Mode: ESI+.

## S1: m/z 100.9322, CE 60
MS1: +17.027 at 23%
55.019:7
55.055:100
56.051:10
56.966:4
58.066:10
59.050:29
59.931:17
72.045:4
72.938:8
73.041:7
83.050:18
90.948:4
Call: Unknown. Elutes at 1.8 min.

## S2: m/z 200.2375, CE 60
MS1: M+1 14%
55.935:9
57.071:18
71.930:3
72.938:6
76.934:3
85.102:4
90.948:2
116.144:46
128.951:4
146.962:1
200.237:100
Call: Composition C13H30N+; not identified further. Likely class: Organonitrogen compounds. Elutes at 4.6 min.
Peak formulas, by exact mass: 57.071 C4H9+; 85.102 C6H13+; 116.144 C7H18N+ loss of C6H12; 200.237 C13H30N+ precursor

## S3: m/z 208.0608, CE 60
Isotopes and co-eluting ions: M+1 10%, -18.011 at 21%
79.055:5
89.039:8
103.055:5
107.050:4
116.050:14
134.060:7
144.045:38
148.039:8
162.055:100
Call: C10H10NO4+; most likely C10H9NO4 as [M+H]+. No structure assigned. Elutes at 2.8 min.
Peak formulas, by exact mass: 79.055 C6H7+; 89.039 C7H5+; 103.055 C8H7+; 107.050 C7H7O+; 116.050 C8H6N+ loss of C2H4O4; 134.060 C8H8NO+ loss of C2H2O3; 144.045 C9H6NO+ loss of CH2O2 + H2O; 148.039 C8H6NO2+ loss of C2H4O2; 162.055 C9H8NO2+ loss of CH2O2
Chance of each structure for C10H9NO4 [M+H]+: 2-(7-hydroxy-2-oxo-1,3-dihydroindol-3-yl)acetic acid, O=C(O)CC1C(=O)Nc2c(O)cccc21: 0.14; 2-(6-hydroxy-2-oxo-1,3-dihydroindol-3-yl)acetic acid, O=C(O)CC1C(=O)Nc2cc(O)ccc21: 0.05; 2-(5-hydroxy-2-oxo-1,3-dihydroindol-3-yl)acetic acid, O=C(O)CC1C(=O)Nc2ccc(O)cc21 (in silico): 0.03; other: 0.78

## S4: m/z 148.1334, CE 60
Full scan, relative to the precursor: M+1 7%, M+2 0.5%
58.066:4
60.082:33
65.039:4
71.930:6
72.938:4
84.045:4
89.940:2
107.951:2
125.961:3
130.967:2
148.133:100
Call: Composition C7H18NO2+; not identified further. Elutes at 1.6 min.
Peak formulas, by exact mass: 58.066 C3H8N+ loss of C4H10O2; 60.082 C3H10N+ loss of C4H8O2; 65.039 C5H5+ loss of C2H13NO2; 148.133 C7H18NO2+ precursor
Chance of each structure for C7H18NO2 [M]+: 2,4-dihydroxybutyl(trimethyl)azanium, C[N+](C)(C)CC(O)CCO: 0.15; 2-(2-hydroxyethoxy)ethyl-trimethylazanium, C[N+](C)(C)CCOCCO: 0.11; CC(O)C(O)C[N+](C)(C)C (in silico): 0.09; 1,3-dihydroxybutan-2-yl(trimethyl)azanium, CC(O)C(CO)[N+](C)(C)C: 0.05; other: 0.60

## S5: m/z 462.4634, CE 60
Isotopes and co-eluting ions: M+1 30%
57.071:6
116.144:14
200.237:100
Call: Not annotated. Elutes at 3.9 min.

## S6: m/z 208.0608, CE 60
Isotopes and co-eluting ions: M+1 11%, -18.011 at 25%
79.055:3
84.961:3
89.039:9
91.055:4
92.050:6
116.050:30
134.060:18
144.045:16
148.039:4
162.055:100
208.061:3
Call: C10H10NO4+; most likely C10H9NO4 as [M+H]+. No structure assigned. Elutes at 3.2 min.
Peak formulas, by exact mass: 89.039 C7H5+; 92.050 C6H6N+; 116.050 C8H6N+ loss of C2H4O4; 134.060 C8H8NO+ loss of C2H2O3; 144.045 C9H6NO+ loss of CH2O2 + H2O; 162.055 C9H8NO2+ loss of CH2O2; 208.061 C10H10NO4+ precursor
Chance of each structure for C10H9NO4 [M+H]+: 2-(7-hydroxy-2-oxo-1,3-dihydroindol-3-yl)acetic acid, O=C(O)CC1C(=O)Nc2c(O)cccc21: 0.14; 2-(6-hydroxy-2-oxo-1,3-dihydroindol-3-yl)acetic acid, O=C(O)CC1C(=O)Nc2cc(O)ccc21: 0.05; 2-(5-hydroxy-2-oxo-1,3-dihydroindol-3-yl)acetic acid, O=C(O)CC1C(=O)Nc2ccc(O)cc21 (in silico): 0.03; other: 0.78

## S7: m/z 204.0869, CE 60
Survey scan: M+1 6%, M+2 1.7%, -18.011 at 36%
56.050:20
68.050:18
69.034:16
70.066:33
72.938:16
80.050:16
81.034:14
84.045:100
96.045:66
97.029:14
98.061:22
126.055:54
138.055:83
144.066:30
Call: Composition C8H14NO5+; not identified further. Elutes at 1.5 min.
Peak formulas, by exact mass: 56.050 C3H6N+; 68.050 C4H6N+; 69.034 C4H5O+; 70.066 C4H8N+; 80.050 C5H6N+; 81.034 C5H5O+; 84.045 C4H6NO+; 96.045 C5H6NO+; 97.029 C5H5O2+; 98.061 C5H8NO+; 126.055 C6H8NO2+ loss of C2H6O3; 138.055 C7H8NO2+ loss of CH6O3; 144.066 C6H10NO3+ loss of C2H4O2

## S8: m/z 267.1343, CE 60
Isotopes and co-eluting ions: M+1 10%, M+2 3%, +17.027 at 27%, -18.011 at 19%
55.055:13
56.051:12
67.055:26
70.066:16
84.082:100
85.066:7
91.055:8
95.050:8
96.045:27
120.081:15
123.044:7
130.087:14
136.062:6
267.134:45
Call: Composition C13H19N2O4+; not identified further. This ion alone may not settle the call. Elutes at 2.6 min.
Peak formulas, by exact mass: 55.055 C4H7+; 56.051 C3H6N+; 67.055 C5H7+; 70.066 C4H8N+; 84.082 C5H10N+; 85.066 C5H9O+; 91.055 C7H7+; 95.050 C6H7O+; 96.045 C5H6NO+; 120.081 C8H10N+; 123.044 C7H7O2+; 130.087 C6H12NO2+; 136.062 C4H10NO4+; 267.134 C13H19N2O4+ precursor

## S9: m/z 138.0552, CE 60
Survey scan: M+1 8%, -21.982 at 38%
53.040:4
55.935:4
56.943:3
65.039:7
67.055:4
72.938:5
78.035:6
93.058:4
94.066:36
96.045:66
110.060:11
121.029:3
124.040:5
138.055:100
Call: C7H7NO2, [M+H]+: Homarine or an isomer (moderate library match). C[n+]1ccccc1C(=O)[O-]. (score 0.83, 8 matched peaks). Elutes at 1.6 min.
Peak formulas, by exact mass: 53.040 C4H5+ loss of C3H3NO2; 67.055 C5H7+ loss of C2HNO2; 78.035 C5H4N+ loss of C2H4O2; 94.066 C6H8N+ loss of CO2; 96.045 C5H6NO+ loss of C2H2O; 110.060 C6H8NO+ loss of CO; 124.040 C6H6NO2+ loss of CH2; 138.055 C7H8NO2+ precursor

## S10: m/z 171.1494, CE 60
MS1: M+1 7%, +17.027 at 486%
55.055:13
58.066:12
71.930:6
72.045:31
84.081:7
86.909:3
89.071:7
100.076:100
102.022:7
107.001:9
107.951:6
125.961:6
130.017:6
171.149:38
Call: Composition C9H19N2O+; not identified further. Elutes at 1.1 min.
Peak formulas, by exact mass: 55.055 C4H7+; 58.066 C3H8N+; 72.045 C3H6NO+ loss of C6H13N; 84.081 C5H10N+ loss of C4H9NO; 89.071 C3H9N2O+ loss of C6H10; 100.076 C5H10NO+ loss of C4H9N; 171.149 C9H19N2O+ precursor

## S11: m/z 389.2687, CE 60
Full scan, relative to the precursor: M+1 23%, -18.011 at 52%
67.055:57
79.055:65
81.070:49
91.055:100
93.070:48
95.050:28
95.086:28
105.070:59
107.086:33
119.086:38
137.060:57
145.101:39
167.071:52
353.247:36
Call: Composition C24H37O4+; not identified further. Elutes at 4.1 min.
Peak formulas, by exact mass: 67.055 C5H7+; 79.055 C6H7+; 81.070 C6H9+; 91.055 C7H7+; 93.070 C7H9+; 95.050 C6H7O+; 95.086 C7H11+; 105.070 C8H9+; 107.086 C8H11+; 119.086 C9H11+; 137.060 C8H9O2+; 145.101 C11H13+; 167.071 C9H11O3+

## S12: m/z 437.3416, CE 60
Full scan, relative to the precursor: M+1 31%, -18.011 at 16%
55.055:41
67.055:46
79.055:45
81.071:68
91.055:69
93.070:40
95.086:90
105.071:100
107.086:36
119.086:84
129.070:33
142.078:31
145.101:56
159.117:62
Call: Composition C30H45O2+; not identified further. Likely class: Prenol lipids. Elutes at 4.6 min.
Peak formulas, by exact mass: 55.055 C4H7+; 67.055 C5H7+; 79.055 C6H7+; 81.071 C6H9+; 91.055 C7H7+; 93.070 C7H9+; 95.086 C7H11+; 105.071 C8H9+; 107.086 C8H11+; 119.086 C9H11+; 129.070 C10H9+; 142.078 C11H10+•; 145.101 C11H13+; 159.117 C12H15+

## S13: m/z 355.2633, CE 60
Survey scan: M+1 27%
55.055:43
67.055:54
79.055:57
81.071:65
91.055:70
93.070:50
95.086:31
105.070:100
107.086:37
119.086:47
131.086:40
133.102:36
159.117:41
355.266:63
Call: Composition C24H35O2+; not identified further. Elutes at 4.3 min.
Peak formulas, by exact mass: 55.055 C4H7+; 67.055 C5H7+; 79.055 C6H7+; 81.071 C6H9+; 91.055 C7H7+; 93.070 C7H9+; 95.086 C7H11+; 105.070 C8H9+; 107.086 C8H11+; 119.086 C9H11+; 131.086 C10H11+; 133.102 C10H13+; 159.117 C12H15+; 355.266 C24H35O2+ precursor

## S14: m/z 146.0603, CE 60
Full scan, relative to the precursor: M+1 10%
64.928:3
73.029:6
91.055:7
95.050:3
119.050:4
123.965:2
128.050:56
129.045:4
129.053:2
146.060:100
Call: Composition C9H8NO+; not identified further. Elutes at 3.5 min.
Peak formulas, by exact mass: 91.055 C7H7+ loss of C2HNO; 119.050 C8H7O+ loss of HCN; 128.050 C9H6N+ loss of H2O; 146.060 C9H8NO+ precursor

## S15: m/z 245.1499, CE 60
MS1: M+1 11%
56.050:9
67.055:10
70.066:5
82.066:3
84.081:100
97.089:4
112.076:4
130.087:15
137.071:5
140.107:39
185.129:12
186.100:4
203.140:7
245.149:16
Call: Composition C11H21N2O4+; not identified further. Elutes at 1.9 min.
Peak formulas, by exact mass: 56.050 C3H6N+; 67.055 C5H7+; 70.066 C4H8N+; 84.081 C5H10N+; 112.076 C6H10NO+; 130.087 C6H12NO2+; 140.107 C8H14NO+; 185.129 C9H17N2O2+ loss of C2H4O2; 203.140 C9H19N2O3+ loss of C2H2O; 245.149 C11H21N2O4+ precursor

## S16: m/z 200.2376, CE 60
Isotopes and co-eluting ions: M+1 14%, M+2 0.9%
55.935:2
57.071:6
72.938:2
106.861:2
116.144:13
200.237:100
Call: Composition C13H30N+; not identified further. Elutes at 4.1 min.
Peak formulas, by exact mass: 57.071 C4H9+; 116.144 C7H18N+ loss of C6H12; 200.237 C13H30N+ precursor

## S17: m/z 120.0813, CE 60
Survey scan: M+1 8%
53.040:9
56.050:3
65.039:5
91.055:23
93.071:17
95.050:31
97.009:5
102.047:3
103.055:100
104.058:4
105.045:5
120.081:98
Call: Composition C8H10N+; not identified further. May be an in-source fragment. Elutes at 2.8 min.
Peak formulas, by exact mass: 53.040 C4H5+ loss of C4H5N; 65.039 C5H5+ loss of C3H5N; 91.055 C7H7+ loss of CH3N; 93.071 C7H9+ loss of HCN; 103.055 C8H7+ loss of NH3; 120.081 C8H10N+ precursor

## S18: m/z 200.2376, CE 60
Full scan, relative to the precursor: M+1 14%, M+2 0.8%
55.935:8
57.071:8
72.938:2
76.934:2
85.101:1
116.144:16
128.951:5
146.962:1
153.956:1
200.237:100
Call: Composition C13H30N+; not identified further. Likely class: Organonitrogen compounds. Elutes at 4.3 min.
Peak formulas, by exact mass: 57.071 C4H9+; 85.101 C6H13+; 116.144 C7H18N+ loss of C6H12; 200.237 C13H30N+ precursor

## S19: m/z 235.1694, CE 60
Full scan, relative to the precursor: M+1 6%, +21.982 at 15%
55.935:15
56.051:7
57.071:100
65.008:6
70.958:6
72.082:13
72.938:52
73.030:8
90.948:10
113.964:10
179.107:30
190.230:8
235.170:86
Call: C15H23O2+; most likely C15H22O2 as [M+H]+. No structure assigned. Elutes at 2.0 min.
Peak formulas, by exact mass: 57.071 C4H9+; 179.107 C11H15O2+ loss of C4H8; 235.170 C15H23O2+ precursor
Chance of each structure for C15H22O2 [M+H]+: 3,5-Ditert-butyl-4-hydroxybenzaldehyde, CC(C)(C)c1cc(C=O)cc(C(C)(C)C)c1O: 0.36; 3,5-Di-tert-butylsalicylaldehyde, CC(C)(C)c1cc(C=O)c(O)c(C(C)(C)C)c1: 0.10; other: 0.54

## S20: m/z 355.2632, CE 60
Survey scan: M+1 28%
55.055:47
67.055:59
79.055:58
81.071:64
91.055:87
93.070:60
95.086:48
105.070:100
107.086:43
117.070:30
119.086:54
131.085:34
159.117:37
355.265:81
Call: Composition C24H35O2+; not identified further. Elutes at 4.6 min.
Peak formulas, by exact mass: 55.055 C4H7+; 67.055 C5H7+; 79.055 C6H7+; 81.071 C6H9+; 91.055 C7H7+; 93.070 C7H9+; 95.086 C7H11+; 105.070 C8H9+; 107.086 C8H11+; 117.070 C9H9+; 119.086 C9H11+; 131.085 C10H11+; 355.265 C24H35O2+ precursor

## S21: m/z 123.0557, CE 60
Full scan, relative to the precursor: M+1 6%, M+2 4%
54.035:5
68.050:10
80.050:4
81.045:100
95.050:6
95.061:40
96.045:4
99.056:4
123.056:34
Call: Composition C6H7N2O+; not identified further. Elutes at 1.9 min.
Peak formulas, by exact mass: 54.035 C3H4N+ loss of C3H3NO; 68.050 C4H6N+ loss of C2HNO; 81.045 C4H5N2+ loss of C2H2O; 95.061 C5H7N2+ loss of CO; 96.045 C5H6NO+ loss of HCN; 123.056 C6H7N2O+ precursor
Chance of each structure: imidazole propionate, O=C(O)CCc1c[nH]cn1 as [M+H-H2O]+: 0.30; 2-Acetylpyrazine, CC(=O)c1cnccn1 as [M+H]+: 0.05; other: 0.65

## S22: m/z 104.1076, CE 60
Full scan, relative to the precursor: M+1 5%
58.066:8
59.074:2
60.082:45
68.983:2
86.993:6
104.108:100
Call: No confident match or formula. Elutes at 1.2 min.

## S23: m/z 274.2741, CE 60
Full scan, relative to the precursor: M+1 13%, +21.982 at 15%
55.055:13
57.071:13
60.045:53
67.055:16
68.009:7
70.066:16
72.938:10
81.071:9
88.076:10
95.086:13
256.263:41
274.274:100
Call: Composition C16H36NO2+; not identified further. Elutes at 4.8 min.
Peak formulas, by exact mass: 55.055 C4H7+; 57.071 C4H9+; 60.045 C2H6NO+; 67.055 C5H7+; 70.066 C4H8N+; 81.071 C6H9+; 88.076 C4H10NO+; 95.086 C7H11+; 274.274 C16H36NO2+ precursor
Chance of each structure for C16H32O2 [M+NH4]+: Palmitic acid, CCCCCCCCCCCCCCCC(=O)O: 0.21; other: 0.79

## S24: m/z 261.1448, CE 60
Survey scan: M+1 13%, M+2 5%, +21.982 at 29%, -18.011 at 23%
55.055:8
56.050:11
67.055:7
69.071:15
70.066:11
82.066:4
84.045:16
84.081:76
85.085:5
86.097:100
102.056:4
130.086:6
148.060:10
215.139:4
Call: Tentative: Leu-Glu (C11H20N2O5, [M+H]+), CC(C)CC(N)C(=O)NC(CCC(=O)O)C(=O)O, or a close isomer. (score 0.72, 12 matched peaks). Elutes at 2.5 min.
Peak formulas, by exact mass: 69.071 C5H9+; 70.066 C4H8N+; 84.045 C4H6NO+; 84.081 C5H10N+; 86.097 C5H12N+; 102.056 C4H8NO2+; 130.086 C6H12NO2+; 148.060 C5H10NO4+; 215.139 C10H19N2O3+ loss of CH2O2

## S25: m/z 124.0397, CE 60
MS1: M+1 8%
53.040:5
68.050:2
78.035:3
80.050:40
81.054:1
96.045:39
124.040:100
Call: C6H5NO2, seen as [M+H]+. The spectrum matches nicotinic acid, O=C(O)c1cccnc1 (MSI level 2). The spectrum does not separate it from Isonicotinic acid (O=C(O)c1ccncc1). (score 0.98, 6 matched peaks). Elutes at 2.3 min.
Peak formulas, by exact mass: 53.040 C4H5+ loss of C2HNO2; 68.050 C4H6N+ loss of C2O2; 78.035 C5H4N+ loss of CH2O2; 80.050 C5H6N+ loss of CO2; 96.045 C5H6NO+ loss of CO; 124.040 C6H6NO2+ precursor

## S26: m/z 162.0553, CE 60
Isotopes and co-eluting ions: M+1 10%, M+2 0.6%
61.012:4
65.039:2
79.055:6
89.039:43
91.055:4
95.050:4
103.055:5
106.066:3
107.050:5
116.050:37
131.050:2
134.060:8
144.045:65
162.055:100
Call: C9H8NO2+; most likely C9H7NO2 as [M+H]+. No structure assigned. Elutes at 2.9 min.
Peak formulas, by exact mass: 79.055 C6H7+ loss of C3HNO2; 89.039 C7H5+ loss of C2H3NO2; 91.055 C7H7+ loss of C2HNO2; 95.050 C6H7O+ loss of C3HNO; 103.055 C8H7+ loss of CHNO2; 106.066 C7H8N+ loss of C2O2; 107.050 C7H7O+ loss of C2HNO; 116.050 C8H6N+ loss of CH2O2; 134.060 C8H8NO+ loss of CO; 144.045 C9H6NO+ loss of H2O; 162.055 C9H8NO2+ precursor
Chance of each structure for C9H7NO2 [M+H]+: 2,8-Quinolinediol, O=c1ccc2cccc(O)c2[nH]1: 0.13; quinoline-2,6-diol, Oc1ccc2nc(O)ccc2c1: 0.04; Quinoline-4,8-diol, Oc1ccnc2c(O)cccc12: 0.04; other: 0.79

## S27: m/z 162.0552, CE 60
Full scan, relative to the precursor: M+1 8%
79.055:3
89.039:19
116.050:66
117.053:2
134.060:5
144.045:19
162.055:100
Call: C9H8NO2+; most likely C9H7NO2 as [M+H]+. No structure assigned. Elutes at 3.3 min.
Peak formulas, by exact mass: 79.055 C6H7+ loss of C3HNO2; 89.039 C7H5+ loss of C2H3NO2; 116.050 C8H6N+ loss of CH2O2; 134.060 C8H8NO+ loss of CO; 144.045 C9H6NO+ loss of H2O; 162.055 C9H8NO2+ precursor

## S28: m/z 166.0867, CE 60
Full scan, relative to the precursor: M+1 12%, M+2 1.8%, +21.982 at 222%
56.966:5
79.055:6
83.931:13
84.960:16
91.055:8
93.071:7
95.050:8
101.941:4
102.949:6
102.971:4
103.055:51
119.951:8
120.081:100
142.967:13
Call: [M+H]+ of C9H11NO2: Phenylalanine, NC(Cc1ccccc1)C(=O)O. Likely class: Carboxylic acids and derivatives. Elutes at 2.8 min.
Peak formulas, by exact mass: 79.055 C6H7+ loss of C3H5NO2; 91.055 C7H7+ benzyl/tropylium; 93.071 C7H9+ loss of C2H3NO2; 95.050 C6H7O+ loss of C3H5NO; 103.055 C8H7+ loss of CH5NO2; 120.081 C8H10N+ phenylalanine immonium
Chance of each structure for C9H11NO2 [M+H]+: Phenylalanine, NC(Cc1ccccc1)C(=O)O: 0.92; other: 0.08

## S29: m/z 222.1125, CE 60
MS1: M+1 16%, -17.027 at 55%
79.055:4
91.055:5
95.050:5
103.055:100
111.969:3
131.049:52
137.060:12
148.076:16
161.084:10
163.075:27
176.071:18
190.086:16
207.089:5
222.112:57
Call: Composition C12H16NO3+; not identified further. Elutes at 3.9 min.
Peak formulas, by exact mass: 91.055 C7H7+; 95.050 C6H7O+; 103.055 C8H7+; 131.049 C9H7O+ loss of C3H9NO2; 137.060 C8H9O2+ loss of C4H7NO; 148.076 C9H10NO+ loss of C3H6O2; 161.084 C10H11NO+•; 163.075 C10H11O2+ loss of C2H5NO; 176.071 C10H10NO2+ loss of C2H6O; 190.086 C11H12NO2+ loss of CH4O; 222.112 C12H16NO3+ precursor
Chance of each structure for C12H15NO3 [M+H]+: N-[3-(4-hydroxy-3-methoxyphenyl)prop-2-enyl]acetamide, COc1cc(C=CCNC(C)=O)ccc1O: 0.28; other: 0.72

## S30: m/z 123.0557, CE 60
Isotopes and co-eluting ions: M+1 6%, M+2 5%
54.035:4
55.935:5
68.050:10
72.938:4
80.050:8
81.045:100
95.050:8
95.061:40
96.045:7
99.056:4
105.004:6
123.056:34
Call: Composition C6H7N2O+; not identified further. Elutes at 1.7 min.
Peak formulas, by exact mass: 54.035 C3H4N+ loss of C3H3NO; 68.050 C4H6N+ loss of C2HNO; 80.050 C5H6N+ loss of HNCO; 81.045 C4H5N2+ loss of C2H2O; 95.061 C5H7N2+ loss of CO; 96.045 C5H6NO+ loss of HCN; 123.056 C6H7N2O+ precursor
Chance of each structure: imidazole propionate, O=C(O)CCc1c[nH]cn1 as [M+H-H2O]+: 0.30; 2-Acetylpyrazine, CC(=O)c1cnccn1 as [M+H]+: 0.05; other: 0.65

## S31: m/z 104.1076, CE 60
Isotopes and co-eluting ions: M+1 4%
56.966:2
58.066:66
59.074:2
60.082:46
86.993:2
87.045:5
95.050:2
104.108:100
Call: [M]+ of C5H14NO: Choline, C[N+](C)(C)CCO. Elutes at 1.4 min.
Peak formulas, by exact mass: 58.066 C3H8N+ dimethyliminium; 60.082 C3H10N+ protonated trimethylamine; 104.108 C5H14NO+ precursor
Chance of each structure for C5H14NO [M]+: Choline, C[N+](C)(C)CCO: 0.91; other: 0.09

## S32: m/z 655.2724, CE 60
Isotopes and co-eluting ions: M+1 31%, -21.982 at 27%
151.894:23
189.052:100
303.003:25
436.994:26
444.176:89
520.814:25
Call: Unassigned. Elutes at 3.8 min.

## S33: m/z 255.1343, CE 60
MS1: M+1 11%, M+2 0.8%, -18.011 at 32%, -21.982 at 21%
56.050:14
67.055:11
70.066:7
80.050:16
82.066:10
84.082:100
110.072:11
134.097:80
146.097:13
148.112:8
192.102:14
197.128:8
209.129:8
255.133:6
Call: C12H19N2O4+; most likely C12H18N2O4 as [M+H]+. No structure assigned. Elutes at 2.8 min.
Peak formulas, by exact mass: 56.050 C3H6N+; 67.055 C5H7+; 70.066 C4H8N+; 80.050 C5H6N+; 82.066 C5H8N+; 84.082 C5H10N+; 134.097 C9H12N+; 146.097 C10H12N+; 148.112 C10H14N+; 192.102 C11H14NO2+ loss of CH5NO2; 209.129 C11H17N2O2+ loss of CH2O2; 255.133 C12H19N2O4+ precursor
Chance of each structure for C12H18N2O4 [M+H]+: NC(CCCCn1cccc1C(=O)CO)C(=O)O (in silico): 0.17; other: 0.83

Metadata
Species: Rattus norvegicus
Acquired on: Thermo Q Exactive Orbitrap
Preparation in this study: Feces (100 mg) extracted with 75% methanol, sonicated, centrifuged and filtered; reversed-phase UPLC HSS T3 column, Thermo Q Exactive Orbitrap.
This injection: health: CCl4-induced liver fibrosis; time: 2 weeks; treatment: normal saline (CCl4 model control); material: feces
Data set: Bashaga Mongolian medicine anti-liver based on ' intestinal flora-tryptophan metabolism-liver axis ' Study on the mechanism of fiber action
